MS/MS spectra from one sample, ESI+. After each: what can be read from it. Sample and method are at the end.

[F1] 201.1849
{201.1851 <999>[precursor]  89.0586 <231>  103.0755 <165>[C5H11O2+ loss of C7H14]  179.1061 <73>  101.0571 <37>  117.0901 <37>[C6H13O2+ loss of C6H12]  170.1027 <32>  90.0654 <30>  96.0904 <30>  135.9436 <30>  135.1201 <29>  81.0143 <28>  172.8912 <28>  83.0489 <27>[C5H7O+ loss of C7H18O]  97.0662 <27>[C6H9O+ loss of C6H16O]  118.0952 <27>  159.0136 <26>  83.0852 <25>[C6H11+ loss of C6H14O2]  109.0981 <24>  85.0995 <23>  97.9908 <23>  108.1470 <23>}
Ion formula C12H25O2+; adduct and structure open. Retention 6.5 min.
Candidates for C12H24O2 [M+H]+, with the chance of each: Decyl acetate, CCCCCCCCCCOC(C)=O 20%; Dodecanoic acid, CCCCCCCCCCCC(=O)O 12%; Octyl butyrate, CCCCCCCCOC(=O)CCC 8%; something else 60%

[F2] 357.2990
{263.2372 <999>[C18H31O+ loss of C3H10O3]  245.2273 <362>[C18H29+ loss of C3H12O4]  97.1001 <226>[C7H13+]  339.2870 <213>[C21H39O3+ loss of H2O]  264.2393 <205>  321.2826 <195>  135.1159 <164>[C10H15+]  95.0844 <163>[C7H11+]  111.1173 <153>[C8H15+]  246.2325 <124>  265.2532 <97>[C18H33O+ loss of C3H8O3]  189.1642 <89>[C14H21+ loss of C7H20O4]  161.1328 <88>[C12H17+ loss of C9H24O4]  179.1806 <84>[C13H23+ loss of C8H18O4]  133.0980 <83>  263.2848 <82>  340.2926 <80>  127.1122 <75>[C8H15O+]  178.1826 <71>  221.1935 <71>  107.0850 <70>[C8H11+]  123.1173 <70>[C9H15+]}
Ion formula C21H41O4+; adduct and structure open. Retention 6.6 min.

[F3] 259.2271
{183.1749 <999>[C12H23O+ loss of C3H8O2]  201.1846 <525>[C12H25O2+ loss of C3H6O]  241.2166 <411>[C15H29O2+ loss of H2O]  109.1011 <225>[C8H13+ loss of C7H18O3]  184.1780 <165>  219.1964 <144>[C12H27O3+ loss of C3H4]  259.2257 <135>[precursor]  95.0860 <130>[C7H11+ loss of C8H20O3]  202.1862 <73>  85.0998 <58>[C6H13+ loss of C9H18O3]  97.1033 <56>  123.1170 <53>[C9H15+ loss of C6H16O3]  165.1622 <53>[C12H21+ loss of C3H10O3]  220.2041 <46>  103.0727 <43>  242.2186 <43>  99.1238 <33>  108.0872 <33>  76.8883 <32>  82.8879 <32>  84.0740 <31>}
Ion formula C15H31O3+; adduct and structure open. Likely class: Fatty Acyls. Retention 6.8 min.

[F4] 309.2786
{291.2675 <999>[C20H35O+ loss of H2O]  97.1009 <985>[C7H13+]  83.0865 <832>[C6H11+]  273.2598 <605>[C20H33+ loss of 2 H2O]  309.2791 <578>[precursor]  111.1153 <451>[C8H15+ loss of C12H22O2]  125.1326 <427>[C9H17+ loss of C11H20O2]  135.1152 <427>[C10H15+ loss of C10H22O2]  211.1724 <389>  149.1346 <359>  123.1167 <338>[C9H15+ loss of C11H22O2]  109.1018 <332>[C8H13+]  107.0846 <324>[C8H11+]  139.1086 <321>  139.1484 <316>[C10H19+ loss of C10H18O2]  177.1615 <308>  133.0992 <305>  151.1441 <286>  157.1237 <283>  179.1429 <283>[C12H19O+ loss of C8H18O]  181.1556 <273>  165.1244 <270>}
Ion formula C20H37O2+; adduct and structure open. Likely class: Fatty Acyls. Retention 6.9 min.

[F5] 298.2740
{257.2480 <999>[C16H33O2+ loss of C2H3N]  239.2375 <454>[C16H31O+ loss of C2H5NO]  275.2573 <189>  258.2510 <127>  95.0845 <94>[C7H11+]  240.2399 <62>  97.1012 <48>[C7H13+]  276.2620 <45>  123.1170 <44>[C9H15+ loss of C9H21NO2]  137.1325 <41>[C10H17+ loss of C8H19NO2]  103.0764 <39>  89.0603 <35>  109.1008 <34>  117.0918 <30>}
Ion formula C18H36NO2+; adduct and structure open. Retention 7.9 min.

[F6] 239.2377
{95.0853 <999>[C7H11+ loss of C9H20O]  85.1009 <928>[C6H13+ loss of C10H18O]  109.1010 <750>[C8H13+ loss of C8H18O]  83.0852 <720>[C6H11+ loss of C10H20O]  239.2366 <613>[precursor]  123.1176 <550>[C9H15+ loss of C7H16O]  81.0693 <489>[C6H9+ loss of C10H22O]  97.1007 <397>[C7H13+ loss of C9H18O]  99.1162 <360>[C7H15+ loss of C9H16O]  137.1318 <217>[C10H17+ loss of C6H14O]  113.1324 <195>[C8H17+ loss of C8H14O]  111.1153 <166>[C8H15+ loss of C8H16O]  125.1329 <153>[C9H17+ loss of C7H14O]  96.0890 <152>  86.1027 <146>  110.1059 <143>  151.1473 <137>[C11H19+ loss of C5H12O]  100.1205 <115>  139.1499 <110>  165.1624 <103>[C12H21+ loss of C4H10O]  124.1183 <96>  84.0886 <88>}
Ion formula C16H31O+; adduct and structure open. Likely class: Fatty Acyls. Retention 7.9 min.

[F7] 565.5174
{265.2521 <999>[C18H33O+]  283.2641 <550>[C18H35O2+]  109.1017 <190>[C8H13+]  149.1310 <170>[C11H17+]  547.5002 <141>  247.2391 <131>  165.1649 <112>[C12H21+]  167.1422 <112>[C11H19O+]  181.1561 <110>  135.1180 <107>[C10H15+]  107.0847 <106>[C8H11+]  266.2570 <104>  227.1975 <100>  151.1442 <94>  97.0987 <92>  223.2061 <91>[C15H27O+]  177.1623 <89>[C13H21+]  284.2672 <85>  529.4970 <80>[C36H65O2+ loss of 2 H2O]  157.1227 <77>[C9H17O2+]  199.1737 <76>  139.1114 <73>[C9H15O+]}
Ion formula C36H69O4+; adduct and structure open. Retention 8.0 min.

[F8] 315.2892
{239.2363 <999>[C16H31O+ loss of C3H8O2]  257.2479 <691>[C16H33O2+ loss of C3H6O]  240.2387 <439>  297.2776 <328>[C19H37O2+ loss of H2O]  275.2555 <163>[C16H35O3+ loss of C3H4]  95.0849 <162>[C7H11+]  258.2483 <139>  76.0261 <123>  140.1170 <110>  111.1197 <108>  125.1343 <104>  98.1055 <101>  241.2426 <101>  315.2895 <101>[precursor]  83.0847 <99>[C6H11+]  95.9230 <98>  128.1523 <92>  130.0928 <89>  137.1332 <89>[C10H17+ loss of C9H22O3]  171.0379 <86>  271.2575 <85>  151.1467 <83>[C11H19+ loss of C8H20O3]}
Ion formula C19H39O3+; adduct and structure open. Retention 8.2 min.
Candidates for C19H38O3 [M+H]+, with the chance of each: 2-hydroxypropyl hexadecanoate, CCCCCCCCCCCCCCCC(=O)OCC(C)O 13%; something else 87%

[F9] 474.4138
{257.2111 <999>[C15H29O3+]  439.3788 <556>[C27H51O4+ loss of H2O + NH3]  183.1758 <180>[C12H23O+]  258.2160 <154>  440.3810 <123>  259.2220 <96>  450.1591 <88>  109.1000 <87>[C8H13+]  222.9700 <79>  441.3879 <77>  276.9982 <71>  281.9969 <69>  197.0981 <66>  202.1892 <63>  254.9273 <63>  390.1318 <60>  357.1745 <58>  258.2475 <57>  131.1040 <56>  207.0792 <55>  220.1942 <55>  438.7272 <54>}
Fragments are those of a diacylglycerol. Mass fits DG 12:0_12:0, C27H52O5, as [M+NH4]+. Retention 9.4 min.

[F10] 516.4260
{355.2844 <999>[C21H39O4+ loss of C8H19NO2]  327.2530 <586>[C19H35O4+ loss of C10H23NO2]  127.1118 <273>[C8H15O+]  356.2885 <250>  328.2565 <184>  155.1427 <77>[C10H19O+]  516.4227 <67>[precursor]  357.2891 <52>  128.1140 <51>  95.0844 <47>[C7H11+]  201.1436 <47>  329.2603 <47>  109.1020 <45>[C8H13+]  289.3583 <36>  81.0699 <36>  137.1308 <36>  354.9606 <35>  353.1053 <34>}
Likely formula C29H54O6 ([M+NH4]+, ion C29H58NO6+). Likely class: Glycerolipids. Retention 9.8 min.

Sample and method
Species named by the depositors: Homo sapiens
Instrument: maXis
This injection: material: personal beauty product; method: UPLC-Q-TOF maXis positive mode
Study: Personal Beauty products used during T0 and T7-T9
